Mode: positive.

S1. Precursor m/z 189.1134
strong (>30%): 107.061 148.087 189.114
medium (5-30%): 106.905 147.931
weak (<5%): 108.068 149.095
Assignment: The ion is C10H13N4+. Observed at 710 s.
Fragment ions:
  107.061 C6H7N2+ loss of C4H6N2
  148.087 C8H10N3+ loss of C2H3N
  189.114 C10H13N4+ (precursor)

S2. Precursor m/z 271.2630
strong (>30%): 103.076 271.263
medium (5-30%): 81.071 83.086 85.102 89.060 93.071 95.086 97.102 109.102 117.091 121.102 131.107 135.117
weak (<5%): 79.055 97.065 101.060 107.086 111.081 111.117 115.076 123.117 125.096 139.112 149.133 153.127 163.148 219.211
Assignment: Ion C17H35O2+, likely [M+H]+ of C17H34O2; structure open. Class: Fatty Acyls. Observed at 722 s.
Fragment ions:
  79.055 C6H7+ loss of C11H28O2
  81.071 C6H9+ loss of C11H26O2
  83.086 C6H11+ loss of C11H24O2
  85.102 C6H13+ loss of C11H22O2
  93.071 C7H9+ loss of C10H26O2
  95.086 C7H11+ loss of C10H24O2
  97.065 C6H9O+ loss of C11H26O
  97.102 C7H13+ loss of C10H22O2
  101.060 C5H9O2+ loss of C12H26
  103.076 C5H11O2+ loss of C12H24
  107.086 C8H11+ loss of C9H24O2
  109.102 C8H13+ loss of C9H22O2
  111.081 C7H11O+ loss of C10H24O
  111.117 C8H15+ loss of C9H20O2
  115.076 C6H11O2+ loss of C11H24
  117.091 C6H13O2+ loss of C11H22
  121.102 C9H13+ loss of C8H22O2
  123.117 C9H15+ loss of C8H20O2
  125.096 C8H13O+ loss of C9H22O
  131.107 C7H15O2+ loss of C10H20
  135.117 C10H15+ loss of C7H20O2
  139.112 C9H15O+ loss of C8H20O
  149.133 C11H17+ loss of C6H18O2
  219.211 C16H27+ loss of CH8O2
  271.263 C17H35O2+ (precursor)
Possible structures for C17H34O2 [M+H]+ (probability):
  19% Methyl hexadecanoate, CCCCCCCCCCCCCCCC(=O)OC
  81% none of these

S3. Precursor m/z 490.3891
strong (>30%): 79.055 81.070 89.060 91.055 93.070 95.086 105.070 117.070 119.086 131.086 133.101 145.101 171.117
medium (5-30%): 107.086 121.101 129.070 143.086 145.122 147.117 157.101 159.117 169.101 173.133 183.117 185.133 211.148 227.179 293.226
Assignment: Ion C30H52NO4+, likely [M+NH4]+ of C30H48O4; structure open. Observed at 700 s.
Fragment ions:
  79.055 C6H7+
  81.070 C6H9+
  91.055 C7H7+
  93.070 C7H9+
  95.086 C7H11+
  105.070 C8H9+
  107.086 C8H11+
  117.070 C9H9+
  119.086 C9H11+
  121.101 C9H13+
  129.070 C10H9+
  131.086 C10H11+
  143.086 C11H11+
  145.101 C11H13+
  145.122 C8H17O2+
  147.117 C11H15+
  157.101 C12H13+
  159.117 C12H15+
  169.101 C13H13+
  171.117 C13H15+
  173.133 C13H17+
  183.117 C14H15+
  185.133 C14H17+
  211.148 C16H19+
  227.179 C17H23+
Possible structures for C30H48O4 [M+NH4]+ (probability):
  19% CCC=CCC=CCC=CCC=CCC=CCC=CCCC(=O)OCCOCCOCCCC (in silico)
  3% CCC=CCC=CCC=CCC=CCC=CCC=CCCC(=O)OC(CO)COCCCCC (in silico)
  78% none of these

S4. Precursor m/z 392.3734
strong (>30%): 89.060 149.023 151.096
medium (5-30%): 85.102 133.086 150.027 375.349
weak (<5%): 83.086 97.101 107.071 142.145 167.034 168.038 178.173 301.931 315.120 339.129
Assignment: Ion C22H50NO4+, likely [M+NH4]+ of C22H46O4; structure open. Observed at 710 s.
Fragment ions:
  83.086 C6H11+
  85.102 C6H13+
  107.071 C4H11O3+
  151.096 C6H15O4+
Possible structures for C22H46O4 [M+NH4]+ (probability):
  52% 2-[2-(2-hexadecoxyethoxy)ethoxy]ethanol, CCCCCCCCCCCCCCCCOCCOCCOCCO
  4% 2-[2-[2-(2-hexyldecoxy)ethoxy]ethoxy]ethanol, CCCCCCCCC(CCCCCC)COCCOCCOCCO
  3% CC(C)CCCCCCCCCCCCCOCCOCCOCCO (in silico)
  41% none of these

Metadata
Source given for the study: environmental samples
Mass spectrometer: Q Exactive
Study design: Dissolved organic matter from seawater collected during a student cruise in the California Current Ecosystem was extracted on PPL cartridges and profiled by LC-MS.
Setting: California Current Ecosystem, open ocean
Material: seawater dissolved organic matter
Extract: solid-phase extraction, PPL cartridge
Project: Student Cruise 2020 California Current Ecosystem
